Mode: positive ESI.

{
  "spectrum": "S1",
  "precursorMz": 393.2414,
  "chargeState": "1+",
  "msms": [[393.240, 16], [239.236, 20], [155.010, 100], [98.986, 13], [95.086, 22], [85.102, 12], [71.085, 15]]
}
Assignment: Ion formula C19H38O6P+; adduct and structure open. Eluted at 5.7 min. Energy setting: 20.
Annotated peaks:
- 393.240: C19H38O6P+ (precursor)
- 239.236: C16H31O+
- 155.010: C3H8O5P+
- 98.986: H4O4P+
- 95.086: C7H11+
- 85.102: C6H13+
- 71.085: C5H11+
Structure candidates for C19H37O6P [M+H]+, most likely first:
- CPA(16:0/0:0), CCCCCCCCCCCCCCCC(=O)OCC1COP(=O)(O)O1 0.46
- not listed 0.54

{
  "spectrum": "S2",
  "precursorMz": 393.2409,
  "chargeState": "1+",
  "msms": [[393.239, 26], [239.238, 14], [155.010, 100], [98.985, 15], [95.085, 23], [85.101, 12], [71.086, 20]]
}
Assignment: Ion formula C19H38O6P+; adduct and structure open. Eluted at 5.7 min. Energy setting: 20.
Annotated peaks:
- 393.239: C19H38O6P+ (precursor)
- 239.238: C16H31O+
- 155.010: C3H8O5P+
- 98.985: H4O4P+
- 95.085: C7H11+
- 85.101: C6H13+
- 71.086: C5H11+
Structure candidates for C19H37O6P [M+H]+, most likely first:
- CPA(16:0/0:0), CCCCCCCCCCCCCCCC(=O)OCC1COP(=O)(O)O1 0.46
- not listed 0.54

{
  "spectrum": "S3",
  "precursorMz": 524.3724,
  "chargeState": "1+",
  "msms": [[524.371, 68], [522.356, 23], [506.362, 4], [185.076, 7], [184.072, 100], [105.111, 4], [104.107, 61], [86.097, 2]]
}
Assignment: Ion formula C26H55NO7P+; adduct and structure open. Likely class: Glycerophospholipids. Eluted at 5.8 min. Energy setting: 20.
Annotated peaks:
- 524.371: C26H55NO7P+ (precursor)
- 184.072: C5H15NO4P+
- 104.107: C5H14NO+

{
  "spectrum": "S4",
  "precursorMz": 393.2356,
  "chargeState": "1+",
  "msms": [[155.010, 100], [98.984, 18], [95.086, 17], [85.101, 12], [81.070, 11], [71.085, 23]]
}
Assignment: Ion formula C19H38O6P+; adduct and structure open. Likely class: Glycerophospholipids. Eluted at 5.9 min. Energy setting: 20.
Annotated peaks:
- 155.010: C3H8O5P+
- 98.984: H4O4P+
- 95.086: C7H11+
- 85.101: C6H13+
- 81.070: C6H9+
- 71.085: C5H11+
Structure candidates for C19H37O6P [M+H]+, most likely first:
- CPA(16:0/0:0), CCCCCCCCCCCCCCCC(=O)OCC1COP(=O)(O)O1 0.30
- not listed 0.70

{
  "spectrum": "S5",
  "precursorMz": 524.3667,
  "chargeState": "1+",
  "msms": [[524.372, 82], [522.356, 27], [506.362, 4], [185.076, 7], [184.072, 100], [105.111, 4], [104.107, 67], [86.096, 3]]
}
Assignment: Ion formula C26H55NO7P+; adduct and structure open. Likely class: Glycerophospholipids. Eluted at 6.0 min. Energy setting: 20.
Annotated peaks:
- 524.372: C26H55NO7P+ (precursor)
- 506.362: C26H53NO6P+ loss of H2O
- 184.072: C5H15NO4P+
- 104.107: C5H14NO+

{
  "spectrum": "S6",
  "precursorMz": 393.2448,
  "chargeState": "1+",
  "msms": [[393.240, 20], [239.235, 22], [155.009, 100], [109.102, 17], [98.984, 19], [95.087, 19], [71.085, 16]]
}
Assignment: Ion formula C19H38O6P+; adduct and structure open. Eluted at 6.1 min. Energy setting: 20.
Annotated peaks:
- 393.240: C19H38O6P+ (precursor)
- 239.235: C16H31O+
- 155.009: C3H8O5P+
- 109.102: C8H13+
- 98.984: H4O4P+
- 95.087: C7H11+
- 71.085: C5H11+
Structure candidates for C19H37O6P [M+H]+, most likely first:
- CPA(16:0/0:0), CCCCCCCCCCCCCCCC(=O)OCC1COP(=O)(O)O1 0.46
- not listed 0.54

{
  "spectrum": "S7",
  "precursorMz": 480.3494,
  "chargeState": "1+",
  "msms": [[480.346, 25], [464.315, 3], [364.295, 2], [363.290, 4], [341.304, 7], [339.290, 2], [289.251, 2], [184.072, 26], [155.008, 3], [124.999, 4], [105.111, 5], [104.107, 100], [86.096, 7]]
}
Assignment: Ion C24H51NO6P+, likely [M+H]+ of C24H50NO6P; structure open. Likely class: Glycerophospholipids. Eluted at 6.3 min. Energy setting: 20.
Annotated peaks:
- 480.346: C24H51NO6P+ (precursor)
- 341.304: C21H41O3+
- 184.072: C5H15NO4P+
- 124.999: C2H6O4P+
- 104.107: C5H14NO+
- 86.096: C5H12N+

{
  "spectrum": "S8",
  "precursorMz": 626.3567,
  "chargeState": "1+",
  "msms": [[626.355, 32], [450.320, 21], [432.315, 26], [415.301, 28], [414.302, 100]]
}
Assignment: Ion C32H52NO11+, likely [M+H]+ of C32H51NO11; structure open. Likely class: Steroids and steroid derivatives. Eluted at 6.6 min. Energy setting: 20.
Annotated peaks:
- 626.355: C32H52NO11+ (precursor)
- 450.320: C26H44NO5+
- 414.302: C26H40NO3+
Structure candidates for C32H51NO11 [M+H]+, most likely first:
- CC(CCC(=O)NCC(=O)O)C1CCC2C3CCC4CC(OC5OC(C(=O)O)C(O)C(O)C5O)CCC4(C)C3CC(O)C12C (in silico) 0.17
- Glycochenodeoxycholic acid 3-glucuronide, CC(CCC(=O)NCC(=O)O)C1CCC2C3C(O)CC4CC(OC5OC(C(=O)O)C(O)C(O)C5O)CCC4(C)C3CCC12C 0.15
- not listed 0.68

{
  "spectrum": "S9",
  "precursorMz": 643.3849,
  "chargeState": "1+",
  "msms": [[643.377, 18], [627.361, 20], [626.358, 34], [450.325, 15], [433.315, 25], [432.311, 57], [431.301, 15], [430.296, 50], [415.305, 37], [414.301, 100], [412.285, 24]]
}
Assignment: Ion C32H55N2O11+, likely [M+NH4]+ of C32H51NO11; structure open. Likely class: Steroids and steroid derivatives. Eluted at 7.0 min. Energy setting: 20.
Annotated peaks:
- 643.377: C32H55N2O11+ (precursor)
- 626.358: C32H52NO11+ loss of NH3
- 450.325: C26H44NO5+
- 432.311: C26H42NO4+
- 430.296: C26H40NO4+
- 414.301: C26H40NO3+
- 412.285: C19H42NO8+
Structure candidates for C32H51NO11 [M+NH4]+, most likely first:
- Glycochenodeoxycholic acid 3-glucuronide, CC(CCC(=O)NCC(=O)O)C1CCC2C3C(O)CC4CC(OC5OC(C(=O)O)C(O)C(O)C5O)CCC4(C)C3CCC12C 0.50
- CC(CCC(=O)NCC(=O)O)C1CCC2C3CCC4CC(OC5OC(C(=O)O)C(O)C(O)C5O)CCC4(C)C3CC(O)C12C (in silico) 0.03
- not listed 0.47

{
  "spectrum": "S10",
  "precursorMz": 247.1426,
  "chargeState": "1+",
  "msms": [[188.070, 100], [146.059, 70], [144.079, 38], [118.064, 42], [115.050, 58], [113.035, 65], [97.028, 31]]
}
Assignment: Ion formula C14H19N2O2+; adduct and structure open. Eluted at 7.1 min. Energy setting: 20.
Annotated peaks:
- 188.070: C11H10NO2+ loss of C3H9N
- 146.059: C9H8NO+
- 144.079: C10H10N+
- 118.064: C8H8N+
- 115.050: C4H7N2O2+
- 113.035: C4H5N2O2+
- 97.028: C5H5O2+

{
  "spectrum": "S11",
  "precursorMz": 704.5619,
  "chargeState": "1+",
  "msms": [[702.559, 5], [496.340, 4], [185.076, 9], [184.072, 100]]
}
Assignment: Ion C39H79NO7P+, likely [M+H]+ of C39H78NO7P; structure open. Likely class: Glycerophospholipids. Eluted at 7.1 min. Energy setting: 20.
Annotated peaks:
- 496.340: C24H51NO7P+
- 184.072: C5H15NO4P+

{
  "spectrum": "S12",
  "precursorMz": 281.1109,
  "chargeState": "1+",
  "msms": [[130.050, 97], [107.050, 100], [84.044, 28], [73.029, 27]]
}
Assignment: Ion C13H17N2O5+, likely [M+H]+ of C13H16N2O5; structure open. Likely class: Carboxylic acids and derivatives. Eluted at 7.1 min. Energy setting: 20.
Annotated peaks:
- 130.050: C5H8NO3+
- 107.050: C7H7O+
- 84.044: C4H6NO+
- 73.029: C3H5O2+
Structure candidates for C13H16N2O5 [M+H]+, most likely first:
- NC(=O)CCC(NC(=O)Cc1ccc(O)cc1)C(=O)O (in silico) 0.21
- 3-hydroxyphenylacetoylglutamine, NC(=O)CCC(NC(=O)Cc1cccc(O)c1)C(=O)O 0.08
- not listed 0.71

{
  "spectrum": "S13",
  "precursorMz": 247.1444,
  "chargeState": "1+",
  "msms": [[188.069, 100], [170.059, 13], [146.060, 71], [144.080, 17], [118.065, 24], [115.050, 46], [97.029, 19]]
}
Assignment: Ion formula C14H19N2O2+; adduct and structure open. Likely class: Carboxylic acids and derivatives. Eluted at 7.2 min. Energy setting: 20.
Annotated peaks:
- 188.069: C11H10NO2+ loss of C3H9N
- 170.059: C11H8NO+ loss of C3H11NO
- 146.060: C9H8NO+
- 144.080: C10H10N+
- 118.065: C8H8N+
- 115.050: C4H7N2O2+
- 97.029: C5H5O2+

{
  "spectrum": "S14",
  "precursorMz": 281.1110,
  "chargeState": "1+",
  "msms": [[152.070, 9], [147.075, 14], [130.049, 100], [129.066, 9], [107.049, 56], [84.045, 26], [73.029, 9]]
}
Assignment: Ion C13H17N2O5+, likely [M+H]+ of C13H16N2O5; structure open. Eluted at 7.2 min. Energy setting: 20.
Annotated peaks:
- 152.070: C8H10NO2+
- 147.075: C5H11N2O3+
- 130.049: C5H8NO3+
- 129.066: C5H9N2O2+
- 107.049: C7H7O+
- 84.045: C4H6NO+
- 73.029: C3H5O2+
Structure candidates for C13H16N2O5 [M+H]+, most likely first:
- NC(=O)CCC(NC(=O)Cc1ccc(O)cc1)C(=O)O (in silico) 0.21
- 3-hydroxyphenylacetoylglutamine, NC(=O)CCC(NC(=O)Cc1cccc(O)c1)C(=O)O 0.08
- not listed 0.71

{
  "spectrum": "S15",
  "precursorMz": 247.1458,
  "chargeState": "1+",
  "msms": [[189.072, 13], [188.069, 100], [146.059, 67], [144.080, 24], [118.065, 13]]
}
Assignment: Ion formula C14H19N2O2+; adduct and structure open. Likely class: Carboxylic acids and derivatives. Eluted at 7.2 min. Energy setting: 20.
Annotated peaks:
- 188.069: C11H10NO2+ loss of C3H9N
- 146.059: C9H8NO+
- 144.080: C10H10N+
- 118.065: C8H8N+

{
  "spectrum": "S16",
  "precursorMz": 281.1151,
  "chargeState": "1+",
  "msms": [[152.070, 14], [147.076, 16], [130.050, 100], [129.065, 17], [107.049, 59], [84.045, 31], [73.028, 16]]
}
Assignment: Ion C13H17N2O5+, likely [M+H]+ of C13H16N2O5; structure open. Eluted at 7.3 min. Energy setting: 20.
Annotated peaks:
- 152.070: C8H10NO2+
- 147.076: C5H11N2O3+
- 130.050: C5H8NO3+
- 129.065: C5H9N2O2+
- 107.049: C7H7O+
- 84.045: C4H6NO+
- 73.028: C3H5O2+
Structure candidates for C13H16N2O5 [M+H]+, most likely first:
- NC(=O)CCC(NC(=O)Cc1ccc(O)cc1)C(=O)O (in silico) 0.21
- 3-hydroxyphenylacetoylglutamine, NC(=O)CCC(NC(=O)Cc1cccc(O)c1)C(=O)O 0.08
- not listed 0.71

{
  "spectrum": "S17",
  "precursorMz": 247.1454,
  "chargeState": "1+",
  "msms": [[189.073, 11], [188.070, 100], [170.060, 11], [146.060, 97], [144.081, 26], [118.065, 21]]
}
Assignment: Ion formula C14H19N2O2+; adduct and structure open. Likely class: Carboxylic acids and derivatives. Eluted at 7.3 min. Energy setting: 20.
Annotated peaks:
- 188.070: C11H10NO2+ loss of C3H9N
- 170.060: C11H8NO+ loss of C3H11NO
- 146.060: C9H8NO+
- 144.081: C10H10N+
- 118.065: C8H8N+

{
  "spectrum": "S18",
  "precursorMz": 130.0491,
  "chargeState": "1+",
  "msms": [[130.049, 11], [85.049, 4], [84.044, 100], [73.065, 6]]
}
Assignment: Ion formula C5H8NO3+; adduct and structure open. Eluted at 7.4 min. Energy setting: 20.
Annotated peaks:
- 130.049: C5H8NO3+ (precursor)
- 84.044: C4H6NO+ loss of CH2O2

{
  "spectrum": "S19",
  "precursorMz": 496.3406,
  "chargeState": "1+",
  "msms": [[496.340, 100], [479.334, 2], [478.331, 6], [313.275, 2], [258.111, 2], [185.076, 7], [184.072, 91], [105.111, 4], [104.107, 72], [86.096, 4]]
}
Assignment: Ion formula C24H51NO7P+; adduct and structure open. Eluted at 7.5 min. Energy setting: 20.
Annotated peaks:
- 496.340: C24H51NO7P+ (precursor)
- 478.331: C24H49NO6P+ loss of H2O
- 184.072: C5H15NO4P+
- 104.107: C5H14NO+
- 86.096: C5H12N+

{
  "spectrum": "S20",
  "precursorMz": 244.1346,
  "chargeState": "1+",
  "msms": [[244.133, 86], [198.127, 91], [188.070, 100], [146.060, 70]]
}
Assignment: Ion formula C15H18NO2+; adduct and structure open. Eluted at 7.5 min. Energy setting: 20.
Annotated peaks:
- 244.133: C15H18NO2+ (precursor)
- 198.127: C14H16N+ loss of CH2O2
- 188.070: C11H10NO2+ loss of C4H8
- 146.060: C9H8NO+ loss of C6H10O
Structure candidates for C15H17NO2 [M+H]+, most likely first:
- Monaprenylindole A, CC(C)=CCc1ccc2c(CC(=O)O)c[nH]c2c1 0.05
- 2-[7-(3-methylbut-2-enyl)-1H-indol-3-yl]acetic acid, CC(C)=CCc1cccc2c(CC(=O)O)c[nH]c12 0.03
- CC(C)=CCc1ccc2[nH]cc(CC(=O)O)c2c1 (in silico) 0.03
- not listed 0.89

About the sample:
Source: Homo sapiens
Acquired on: Bruker Impact II QqTOF
Material: serum
Clinical group: compensated NAFLD-related cirrhosis
Method: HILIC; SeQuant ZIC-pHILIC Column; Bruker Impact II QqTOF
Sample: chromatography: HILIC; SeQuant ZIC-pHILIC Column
Data set: Cirrhosis-related metabolomics study
Repository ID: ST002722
